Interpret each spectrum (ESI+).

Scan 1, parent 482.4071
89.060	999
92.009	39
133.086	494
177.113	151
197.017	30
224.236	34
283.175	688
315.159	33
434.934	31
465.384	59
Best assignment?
C25H56NO7+; most likely C25H52O7 as [M+NH4]+. No structure assigned. Class: Organooxygen compounds. Estimated probability 0.99. Eluted at 434 s.
Structure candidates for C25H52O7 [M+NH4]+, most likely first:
CCCCCCCCCCCCCOCCOCCOCCOCCOCCOCCO 0.50
other 0.50
Fragment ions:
m/z 283.175 C12H27O7+

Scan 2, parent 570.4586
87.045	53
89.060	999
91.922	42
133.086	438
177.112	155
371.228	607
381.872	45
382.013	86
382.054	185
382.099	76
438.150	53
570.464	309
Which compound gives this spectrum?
C29H64NO9+; most likely C29H60O9 as [M+NH4]+. No structure assigned. Estimated probability 0.93. Eluted at 434 s.
Structure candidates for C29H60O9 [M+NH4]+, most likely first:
CCCCCCCCCCCC(C)OCCOCCOCCOCCOCCOCCOCCOCCO 0.26
CCCCCCCCCCCCCOCCOCCOCCOCCOCCOCCOCCOCCO 0.14
CCCCCCCCCCC(CC)OCCOCCOCCOCCOCCOCCOCCOCCO (in silico) 0.04
CCCCCCC(CCCCCC)OCCOCCOCCOCCOCCOCCOCCOCCO (in silico) 0.03
other 0.53
Fragment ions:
m/z 570.464 C29H64NO9+ precursor
m/z 371.228 C16H35O9+
m/z 177.112 C8H17O4+
m/z 133.086 C6H13O3+
m/z 89.060 C4H9O2+
m/z 87.045 C4H7O2+

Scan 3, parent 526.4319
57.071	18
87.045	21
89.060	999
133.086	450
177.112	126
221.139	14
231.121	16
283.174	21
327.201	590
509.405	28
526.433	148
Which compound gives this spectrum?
C27H60NO8+; most likely C27H56O8 as [M+NH4]+. No structure assigned. Class: Organooxygen compounds. Estimated probability 0.99. Eluted at 435 s.
Structure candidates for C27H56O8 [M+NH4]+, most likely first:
CCCCCCCCCCCCCOCCOCCOCCOCCOCCOCCOCCO 0.19
CCCCCCCCCCCC(C)OCCOCCOCCOCCOCCOCCOCCO (in silico) 0.10
other 0.71
Fragment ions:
m/z 526.433 C27H60NO8+ precursor
m/z 327.201 C14H31O8+

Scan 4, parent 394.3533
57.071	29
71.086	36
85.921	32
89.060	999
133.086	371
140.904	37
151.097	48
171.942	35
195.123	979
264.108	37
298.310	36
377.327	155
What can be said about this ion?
C21H48NO5+; most likely C21H44O5 as [M+NH4]+. No structure assigned. Class: Organooxygen compounds. Estimated probability 0.95. Eluted at 435 s.
Structure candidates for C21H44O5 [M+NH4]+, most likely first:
2-[2-[2-(2-tridecoxyethoxy)ethoxy]ethoxy]ethanol, CCCCCCCCCCCCCOCCOCCOCCOCCO 0.30
2-[2-[2-[2-(11-methyldodecoxy)ethoxy]ethoxy]ethoxy]ethanol, CC(C)CCCCCCCCCCOCCOCCOCCOCCO 0.05
other 0.65
Fragment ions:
m/z 377.327 C21H45O5+ (NH3 lost)
m/z 195.123 C8H19O5+
m/z 151.097 C6H15O4+

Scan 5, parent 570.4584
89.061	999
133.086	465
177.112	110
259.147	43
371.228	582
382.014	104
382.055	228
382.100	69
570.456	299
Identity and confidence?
C29H64NO9+; most likely C29H60O9 as [M+NH4]+. No structure assigned. Class: Organooxygen compounds. Estimated probability 0.93. Eluted at 436 s.
Structure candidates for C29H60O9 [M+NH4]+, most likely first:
CCCCCCCCCCCC(C)OCCOCCOCCOCCOCCOCCOCCOCCO 0.26
CCCCCCCCCCCCCOCCOCCOCCOCCOCCOCCOCCOCCO 0.14
CCCCCCCCCCC(CC)OCCOCCOCCOCCOCCOCCOCCOCCO (in silico) 0.04
CCCCCCC(CCCCCC)OCCOCCOCCOCCOCCOCCOCCOCCO (in silico) 0.03
other 0.53
Fragment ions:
m/z 570.456 C29H64NO9+ precursor
m/z 371.228 C16H35O9+
m/z 177.112 C8H17O4+
m/z 133.086 C6H13O3+
m/z 89.061 C4H9O2+

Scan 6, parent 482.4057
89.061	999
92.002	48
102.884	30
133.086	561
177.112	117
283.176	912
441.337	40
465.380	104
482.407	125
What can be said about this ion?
C25H56NO7+; most likely C25H52O7 as [M+NH4]+. No structure assigned. Class: Organooxygen compounds. Estimated probability 0.92. Eluted at 437 s.
Structure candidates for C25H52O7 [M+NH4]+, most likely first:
CCCCCCCCCCCCCOCCOCCOCCOCCOCCOCCO 0.28
CCCCCCCCCCCC(C)OCCOCCOCCOCCOCCOCCO (in silico) 0.06
other 0.66
Fragment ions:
m/z 482.407 C25H56NO7+ precursor
m/z 465.380 C25H53O7+ (NH3 lost)
m/z 283.176 C12H27O7+

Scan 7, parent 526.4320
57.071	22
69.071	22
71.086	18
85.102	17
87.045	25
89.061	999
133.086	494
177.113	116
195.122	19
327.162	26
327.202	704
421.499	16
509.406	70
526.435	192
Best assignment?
C27H60NO8+; most likely C27H56O8 as [M+NH4]+. No structure assigned. Class: Organooxygen compounds. Estimated probability 0.98. Eluted at 438 s.
Structure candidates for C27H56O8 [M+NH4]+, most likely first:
CCCCCCCCCCCCCOCCOCCOCCOCCOCCOCCOCCO 0.19
CCCCCCCCCCCC(C)OCCOCCOCCOCCOCCOCCOCCO (in silico) 0.10
other 0.71
Fragment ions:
m/z 526.435 C27H60NO8+ precursor
m/z 509.406 C27H57O8+ (NH3 lost)
m/z 327.202 C14H31O8+

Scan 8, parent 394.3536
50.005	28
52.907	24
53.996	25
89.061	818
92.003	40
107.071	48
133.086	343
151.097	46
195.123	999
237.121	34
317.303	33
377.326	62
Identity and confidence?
C21H48NO5+; most likely C21H44O5 as [M+NH4]+. No structure assigned. Class: Organooxygen compounds. Estimated probability 0.97. Eluted at 438 s.
Structure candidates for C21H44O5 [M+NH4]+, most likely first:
2-[2-[2-(2-tridecoxyethoxy)ethoxy]ethoxy]ethanol, CCCCCCCCCCCCCOCCOCCOCCOCCO 0.13
2-[2-[2-(2-tridecan-7-yloxyethoxy)ethoxy]ethoxy]ethanol, CCCCCCC(CCCCCC)OCCOCCOCCOCCO 0.06
CCCCCCCCCCCC(C)OCCOCCOCCOCCO (in silico) 0.04
other 0.77
Fragment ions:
m/z 377.326 C21H45O5+ (NH3 lost)
m/z 195.123 C8H19O5+
m/z 151.097 C6H15O4+
m/z 107.071 C4H11O3+

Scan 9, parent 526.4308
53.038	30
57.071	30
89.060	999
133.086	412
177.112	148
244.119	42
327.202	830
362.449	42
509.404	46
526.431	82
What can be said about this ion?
C27H60NO8+; most likely C27H56O8 as [M+NH4]+. No structure assigned. Class: Organooxygen compounds. Estimated probability 0.97. Eluted at 440 s.
Structure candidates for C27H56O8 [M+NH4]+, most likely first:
CCCCCCCCCCCCCOCCOCCOCCOCCOCCOCCOCCO 0.19
CCCCCCCCCCCC(C)OCCOCCOCCOCCOCCOCCOCCO (in silico) 0.10
other 0.71
Fragment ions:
m/z 526.431 C27H60NO8+ precursor
m/z 327.202 C14H31O8+

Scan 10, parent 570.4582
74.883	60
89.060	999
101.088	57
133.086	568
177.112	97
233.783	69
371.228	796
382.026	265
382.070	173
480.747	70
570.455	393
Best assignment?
C29H64NO9+; most likely C29H60O9 as [M+NH4]+. No structure assigned. Class: Organooxygen compounds. Estimated probability 0.92. Eluted at 440 s.
Structure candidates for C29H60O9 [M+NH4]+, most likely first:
CCCCCCCCCCCC(C)OCCOCCOCCOCCOCCOCCOCCOCCO 0.26
CCCCCCCCCCCCCOCCOCCOCCOCCOCCOCCOCCOCCO 0.14
CCCCCCCCCCC(CC)OCCOCCOCCOCCOCCOCCOCCOCCO (in silico) 0.04
CCCCCCC(CCCCCC)OCCOCCOCCOCCOCCOCCOCCOCCO (in silico) 0.03
other 0.53
Fragment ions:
m/z 570.455 C29H64NO9+ precursor
m/z 371.228 C16H35O9+
m/z 177.112 C8H17O4+
m/z 133.086 C6H13O3+
m/z 89.060 C4H9O2+

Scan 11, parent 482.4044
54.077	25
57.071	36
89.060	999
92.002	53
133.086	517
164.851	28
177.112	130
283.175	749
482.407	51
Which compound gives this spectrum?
C25H56NO7+; most likely C25H52O7 as [M+NH4]+. No structure assigned. Estimated probability 0.93. Eluted at 441 s.
Structure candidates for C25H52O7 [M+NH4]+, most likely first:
CCCCCCCCCCCCCOCCOCCOCCOCCOCCOCCO 0.28
CCCCCCCCCCCC(C)OCCOCCOCCOCCOCCOCCO (in silico) 0.06
other 0.66

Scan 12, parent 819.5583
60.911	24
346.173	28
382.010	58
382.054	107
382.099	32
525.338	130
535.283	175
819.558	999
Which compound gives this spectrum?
Unassigned. Eluted at 441 s.

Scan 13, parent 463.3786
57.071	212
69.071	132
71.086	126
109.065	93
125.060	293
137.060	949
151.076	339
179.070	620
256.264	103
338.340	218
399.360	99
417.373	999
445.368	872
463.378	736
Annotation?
Best ion formula, uncertain: C29H51O4+. Estimated probability 0.67. Eluted at 442 s.
Fragment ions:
m/z 463.378 C29H51O4+ precursor
m/z 445.368 C29H49O3+ (H2O lost)
m/z 417.373 C28H49O2+ (CH2O2 lost)
m/z 179.070 C10H11O3+
m/z 151.076 C9H11O2+
m/z 137.060 C8H9O2+
m/z 125.060 C7H9O2+
m/z 109.065 C7H9O+
m/z 71.086 C5H11+
m/z 69.071 C5H9+
m/z 57.071 C4H9+

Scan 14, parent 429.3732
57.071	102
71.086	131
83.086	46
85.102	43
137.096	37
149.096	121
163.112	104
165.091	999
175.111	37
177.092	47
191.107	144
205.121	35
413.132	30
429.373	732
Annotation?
The ion is C29H49O2+. Class: Prenol lipids. Estimated probability 0.98. Eluted at 442 s.
Structure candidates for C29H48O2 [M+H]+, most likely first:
Cc1c(C)c2c(c(C)c1O)CCC(C)(C=CCC(C)CCCC(C)CCCC(C)C)O2 0.26
other 0.74
Fragment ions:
m/z 429.373 C29H49O2+ precursor
m/z 191.107 C12H15O2+
m/z 177.092 C11H13O2+
m/z 165.091 C10H13O2+
m/z 163.112 C11H15O+
m/z 149.096 C10H13O+
m/z 85.102 C6H13+
m/z 83.086 C6H11+
m/z 71.086 C5H11+
m/z 57.071 C4H9+

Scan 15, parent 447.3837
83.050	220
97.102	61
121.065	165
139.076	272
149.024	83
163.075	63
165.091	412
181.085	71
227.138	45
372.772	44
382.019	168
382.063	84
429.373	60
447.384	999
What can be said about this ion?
The ion is C29H51O3+. Class: Prenol lipids. Estimated probability 0.98. Eluted at 442 s.
Fragment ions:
m/z 447.384 C29H51O3+ precursor
m/z 429.373 C29H49O2+ (H2O lost)
m/z 165.091 C10H13O2+
m/z 139.076 C8H11O2+
m/z 121.065 C8H9O+
m/z 97.102 C7H13+
m/z 83.050 C5H7O+

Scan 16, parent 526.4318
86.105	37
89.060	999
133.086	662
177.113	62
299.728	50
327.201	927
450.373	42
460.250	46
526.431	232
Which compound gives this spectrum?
C27H60NO8+; most likely C27H56O8 as [M+NH4]+. No structure assigned. Class: Organooxygen compounds. Estimated probability 0.97. Eluted at 443 s.
Structure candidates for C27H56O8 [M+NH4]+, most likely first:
CCCCCCCCCCCCCOCCOCCOCCOCCOCCOCCOCCO 0.19
CCCCCCCCCCCC(C)OCCOCCOCCOCCOCCOCCOCCO (in silico) 0.10
other 0.71
Fragment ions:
m/z 526.431 C27H60NO8+ precursor
m/z 327.201 C14H31O8+

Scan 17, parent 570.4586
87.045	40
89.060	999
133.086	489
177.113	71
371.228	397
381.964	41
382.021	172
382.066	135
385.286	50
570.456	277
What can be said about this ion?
C29H64NO9+; most likely C29H60O9 as [M+NH4]+. No structure assigned. Class: Organooxygen compounds. Estimated probability 0.93. Eluted at 443 s.
Structure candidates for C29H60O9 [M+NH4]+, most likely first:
CCCCCCCCCCCC(C)OCCOCCOCCOCCOCCOCCOCCOCCO 0.26
CCCCCCCCCCCCCOCCOCCOCCOCCOCCOCCOCCOCCO 0.14
CCCCCCCCCCC(CC)OCCOCCOCCOCCOCCOCCOCCOCCO (in silico) 0.04
CCCCCCC(CCCCCC)OCCOCCOCCOCCOCCOCCOCCOCCO (in silico) 0.03
other 0.53
Fragment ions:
m/z 570.456 C29H64NO9+ precursor
m/z 371.228 C16H35O9+
m/z 177.113 C8H17O4+
m/z 133.086 C6H13O3+
m/z 89.060 C4H9O2+

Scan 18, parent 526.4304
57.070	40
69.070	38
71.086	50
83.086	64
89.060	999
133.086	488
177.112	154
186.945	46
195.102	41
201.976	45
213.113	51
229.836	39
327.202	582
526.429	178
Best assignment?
C27H60NO8+; most likely C27H56O8 as [M+NH4]+. No structure assigned. Class: Organooxygen compounds. Estimated probability 0.96. Eluted at 446 s.
Structure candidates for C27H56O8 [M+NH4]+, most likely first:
CCCCCCCCCCCCCOCCOCCOCCOCCOCCOCCOCCO 0.19
CCCCCCCCCCCC(C)OCCOCCOCCOCCOCCOCCOCCO (in silico) 0.10
other 0.71
Fragment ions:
m/z 526.429 C27H60NO8+ precursor
m/z 327.202 C14H31O8+
m/z 213.113 C11H17O4+
m/z 195.102 C11H15O3+
m/z 83.086 C6H11+
m/z 71.086 C5H11+

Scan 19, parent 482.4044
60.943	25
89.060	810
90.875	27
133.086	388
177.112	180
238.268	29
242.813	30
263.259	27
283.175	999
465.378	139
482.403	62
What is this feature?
C25H56NO7+; most likely C25H52O7 as [M+NH4]+. No structure assigned. Class: Organooxygen compounds. Estimated probability 0.92. Eluted at 446 s.
Structure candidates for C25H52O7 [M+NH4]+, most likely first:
CCCCCCCCCCCCCOCCOCCOCCOCCOCCOCCO 0.28
CCCCCCCCCCCC(C)OCCOCCOCCOCCOCCOCCO (in silico) 0.06
other 0.66
Fragment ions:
m/z 482.403 C25H56NO7+ precursor
m/z 283.175 C12H27O7+

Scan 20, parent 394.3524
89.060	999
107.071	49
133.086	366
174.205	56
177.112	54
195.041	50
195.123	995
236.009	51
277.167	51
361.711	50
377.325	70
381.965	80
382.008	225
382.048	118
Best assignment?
C21H48NO5+; most likely C21H44O5 as [M+NH4]+. No structure assigned. Class: Organooxygen compounds. Estimated probability 0.95. Eluted at 447 s.
Structure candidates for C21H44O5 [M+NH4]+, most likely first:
2-[2-[2-(2-tridecoxyethoxy)ethoxy]ethoxy]ethanol, CCCCCCCCCCCCCOCCOCCOCCOCCO 0.13
2-[2-[2-(2-tridecan-7-yloxyethoxy)ethoxy]ethoxy]ethanol, CCCCCCC(CCCCCC)OCCOCCOCCOCCO 0.06
CCCCCCCCCCCC(C)OCCOCCOCCOCCO (in silico) 0.04
other 0.77
Fragment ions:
m/z 195.123 C8H19O5+
m/z 107.071 C4H11O3+

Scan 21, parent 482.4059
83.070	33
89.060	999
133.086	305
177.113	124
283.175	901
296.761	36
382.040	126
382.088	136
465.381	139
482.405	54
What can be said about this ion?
C25H56NO7+; most likely C25H52O7 as [M+NH4]+. No structure assigned. Estimated probability 0.91. Eluted at 449 s.
Structure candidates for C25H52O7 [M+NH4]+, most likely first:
CCCCCCCCCCCCCOCCOCCOCCOCCOCCOCCO 0.28
CCCCCCCCCCCC(C)OCCOCCOCCOCCOCCOCCO (in silico) 0.06
other 0.66
Fragment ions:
m/z 482.405 C25H56NO7+ precursor
m/z 465.381 C25H53O7+ (NH3 lost)
m/z 283.175 C12H27O7+

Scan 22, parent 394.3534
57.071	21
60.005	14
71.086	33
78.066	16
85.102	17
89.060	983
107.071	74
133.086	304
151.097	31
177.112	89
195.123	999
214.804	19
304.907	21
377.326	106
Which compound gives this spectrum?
C21H48NO5+; most likely C21H44O5 as [M+NH4]+. No structure assigned. Class: Organooxygen compounds. Estimated probability 0.96. Eluted at 449 s.
Structure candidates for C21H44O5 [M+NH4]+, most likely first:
2-[2-[2-(2-tridecoxyethoxy)ethoxy]ethoxy]ethanol, CCCCCCCCCCCCCOCCOCCOCCOCCO 0.30
2-[2-[2-[2-(11-methyldodecoxy)ethoxy]ethoxy]ethoxy]ethanol, CC(C)CCCCCCCCCCOCCOCCOCCOCCO 0.05
other 0.65
Fragment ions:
m/z 377.326 C21H45O5+ (NH3 lost)
m/z 195.123 C8H19O5+
m/z 107.071 C4H11O3+

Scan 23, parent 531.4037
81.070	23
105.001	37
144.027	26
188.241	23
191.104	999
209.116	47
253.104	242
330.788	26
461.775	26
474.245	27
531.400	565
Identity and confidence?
Unassigned. Eluted at 450 s.

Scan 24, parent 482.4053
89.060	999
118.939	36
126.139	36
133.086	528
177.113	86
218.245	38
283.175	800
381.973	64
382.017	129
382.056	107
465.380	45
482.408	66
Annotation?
C25H56NO7+; most likely C25H52O7 as [M+NH4]+. No structure assigned. Class: Organooxygen compounds. Estimated probability 0.91. Eluted at 451 s.
Structure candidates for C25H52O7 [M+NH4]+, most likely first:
CCCCCCCCCCCCCOCCOCCOCCOCCOCCOCCO 0.28
CCCCCCCCCCCC(C)OCCOCCOCCOCCOCCOCCO (in silico) 0.06
other 0.66
Fragment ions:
m/z 482.408 C25H56NO7+ precursor
m/z 465.380 C25H53O7+ (NH3 lost)
m/z 283.175 C12H27O7+

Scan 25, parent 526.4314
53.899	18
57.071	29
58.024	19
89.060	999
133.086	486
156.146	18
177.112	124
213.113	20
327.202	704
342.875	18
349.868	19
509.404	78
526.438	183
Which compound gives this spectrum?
C27H60NO8+; most likely C27H56O8 as [M+NH4]+. No structure assigned. Class: Organooxygen compounds. Estimated probability 0.97. Eluted at 452 s.
Structure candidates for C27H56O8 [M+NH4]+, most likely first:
CCCCCCCCCCCCCOCCOCCOCCOCCOCCOCCOCCO 0.19
CCCCCCCCCCCC(C)OCCOCCOCCOCCOCCOCCOCCO (in silico) 0.10
other 0.71
Fragment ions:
m/z 526.438 C27H60NO8+ precursor
m/z 509.404 C27H57O8+ (NH3 lost)
m/z 327.202 C14H31O8+

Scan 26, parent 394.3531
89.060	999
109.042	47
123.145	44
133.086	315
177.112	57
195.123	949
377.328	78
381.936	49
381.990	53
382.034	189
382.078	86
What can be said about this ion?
C21H48NO5+; most likely C21H44O5 as [M+NH4]+. No structure assigned. Class: Organooxygen compounds. Estimated probability 0.95. Eluted at 453 s.
Structure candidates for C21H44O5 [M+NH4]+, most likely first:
2-[2-[2-(2-tridecoxyethoxy)ethoxy]ethoxy]ethanol, CCCCCCCCCCCCCOCCOCCOCCOCCO 0.13
2-[2-[2-(2-tridecan-7-yloxyethoxy)ethoxy]ethoxy]ethanol, CCCCCCC(CCCCCC)OCCOCCOCCOCCO 0.06
CCCCCCCCCCCC(C)OCCOCCOCCOCCO (in silico) 0.04
other 0.77
Fragment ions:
m/z 377.328 C21H45O5+ (NH3 lost)
m/z 195.123 C8H19O5+

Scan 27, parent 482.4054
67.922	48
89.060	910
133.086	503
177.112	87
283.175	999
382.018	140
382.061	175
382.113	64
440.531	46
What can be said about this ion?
C25H56NO7+; most likely C25H52O7 as [M+NH4]+. No structure assigned. Class: Organooxygen compounds. Estimated probability 0.91. Eluted at 454 s.
Structure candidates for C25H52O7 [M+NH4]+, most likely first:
CCCCCCCCCCCCCOCCOCCOCCOCCOCCOCCO 0.28
CCCCCCCCCCCC(C)OCCOCCOCCOCCOCCOCCO (in silico) 0.06
other 0.66
Fragment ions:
m/z 283.175 C12H27O7+

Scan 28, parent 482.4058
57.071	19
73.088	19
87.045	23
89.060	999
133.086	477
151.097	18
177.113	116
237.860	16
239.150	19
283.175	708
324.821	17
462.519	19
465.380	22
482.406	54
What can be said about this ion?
C25H56NO7+; most likely C25H52O7 as [M+NH4]+. No structure assigned. Estimated probability 0.92. Eluted at 456 s.
Structure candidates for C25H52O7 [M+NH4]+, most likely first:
CCCCCCCCCCCCCOCCOCCOCCOCCOCCOCCO 0.28
CCCCCCCCCCCC(C)OCCOCCOCCOCCOCCOCCO (in silico) 0.06
other 0.66
Fragment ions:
m/z 482.406 C25H56NO7+ precursor
m/z 283.175 C12H27O7+

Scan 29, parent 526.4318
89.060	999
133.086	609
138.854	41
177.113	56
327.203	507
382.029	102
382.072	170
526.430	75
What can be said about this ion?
C27H60NO8+; most likely C27H56O8 as [M+NH4]+. No structure assigned. Class: Organooxygen compounds. Estimated probability 0.97. Eluted at 456 s.
Structure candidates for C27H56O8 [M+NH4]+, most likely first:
CCCCCCCCCCCCCOCCOCCOCCOCCOCCOCCOCCO 0.19
CCCCCCCCCCCC(C)OCCOCCOCCOCCOCCOCCOCCO (in silico) 0.10
other 0.71
Fragment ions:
m/z 526.430 C27H60NO8+ precursor
m/z 327.203 C14H31O8+

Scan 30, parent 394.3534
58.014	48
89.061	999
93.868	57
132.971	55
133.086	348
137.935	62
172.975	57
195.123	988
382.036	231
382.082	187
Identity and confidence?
C21H48NO5+; most likely C21H44O5 as [M+NH4]+. No structure assigned. Class: Organooxygen compounds. Estimated probability 0.94. Eluted at 458 s.
Structure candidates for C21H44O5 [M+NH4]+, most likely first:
2-[2-[2-(2-tridecoxyethoxy)ethoxy]ethoxy]ethanol, CCCCCCCCCCCCCOCCOCCOCCOCCO 0.13
2-[2-[2-(2-tridecan-7-yloxyethoxy)ethoxy]ethoxy]ethanol, CCCCCCC(CCCCCC)OCCOCCOCCOCCO 0.06
CCCCCCCCCCCC(C)OCCOCCOCCOCCO (in silico) 0.04
other 0.77
Fragment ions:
m/z 195.123 C8H19O5+

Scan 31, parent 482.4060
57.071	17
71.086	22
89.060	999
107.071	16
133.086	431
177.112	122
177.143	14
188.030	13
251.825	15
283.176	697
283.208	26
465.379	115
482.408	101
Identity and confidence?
C25H56NO7+; most likely C25H52O7 as [M+NH4]+. No structure assigned. Class: Organooxygen compounds. Estimated probability 0.92. Eluted at 459 s.
Structure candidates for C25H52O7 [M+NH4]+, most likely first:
CCCCCCCCCCCCCOCCOCCOCCOCCOCCOCCO 0.28
CCCCCCCCCCCC(C)OCCOCCOCCOCCOCCOCCO (in silico) 0.06
other 0.66
Fragment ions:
m/z 482.408 C25H56NO7+ precursor
m/z 465.379 C25H53O7+ (NH3 lost)
m/z 283.176 C12H27O7+

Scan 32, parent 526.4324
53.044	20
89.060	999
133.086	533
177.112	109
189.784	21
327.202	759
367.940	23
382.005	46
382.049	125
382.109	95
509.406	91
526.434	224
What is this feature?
C27H60NO8+; most likely C27H56O8 as [M+NH4]+. No structure assigned. Class: Organooxygen compounds. Estimated probability 0.96. Eluted at 459 s.
Structure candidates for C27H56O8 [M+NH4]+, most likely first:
CCCCCCCCCCCCCOCCOCCOCCOCCOCCOCCOCCO 0.19
CCCCCCCCCCCC(C)OCCOCCOCCOCCOCCOCCOCCO (in silico) 0.10
other 0.71
Fragment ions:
m/z 526.434 C27H60NO8+ precursor
m/z 509.406 C27H57O8+ (NH3 lost)
m/z 327.202 C14H31O8+

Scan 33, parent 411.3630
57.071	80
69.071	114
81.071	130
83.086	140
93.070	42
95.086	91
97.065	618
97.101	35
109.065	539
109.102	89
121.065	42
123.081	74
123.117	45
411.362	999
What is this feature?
C29H47O+; most likely C29H46O as [M+H]+. No structure assigned. Class: Steroids and steroid derivatives. Estimated probability 0.94. Eluted at 459 s.
Structure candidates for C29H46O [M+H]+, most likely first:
Stigmasta-4,22-dien-3-one, CCC(C=CC(C)C1CCC2C3CCC4=CC(=O)CCC4(C)C3CCC12C)C(C)C 0.21
C=C(CCC(C)C1CCC2C3CCC4=CC(=O)CCC4(C)C3CCC12C)C(C)CC 0.03
other 0.76
Fragment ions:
m/z 411.362 C29H47O+ precursor
m/z 123.117 C9H15+
m/z 123.081 C8H11O+
m/z 121.065 C8H9O+
m/z 109.102 C8H13+
m/z 109.065 C7H9O+
m/z 97.101 C7H13+
m/z 97.065 C6H9O+
m/z 95.086 C7H11+
m/z 93.070 C7H9+
m/z 83.086 C6H11+
m/z 81.071 C6H9+
m/z 69.071 C5H9+
m/z 57.071 C4H9+

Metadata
Organism or sample type: Omphalea bracteata
Instrument: Q Exactive
Preparation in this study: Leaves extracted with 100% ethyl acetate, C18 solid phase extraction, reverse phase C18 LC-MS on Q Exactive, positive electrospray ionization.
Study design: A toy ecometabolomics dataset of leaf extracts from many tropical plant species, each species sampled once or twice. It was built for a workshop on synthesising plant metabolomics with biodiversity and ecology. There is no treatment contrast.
This injection: method: Q Exactive, reverse phase C18, ESI positive; material: leaves; extract: ethyl acetate (100%)
Study: sdiv ecometabolomics toydataset
Tags: ecometabolomics
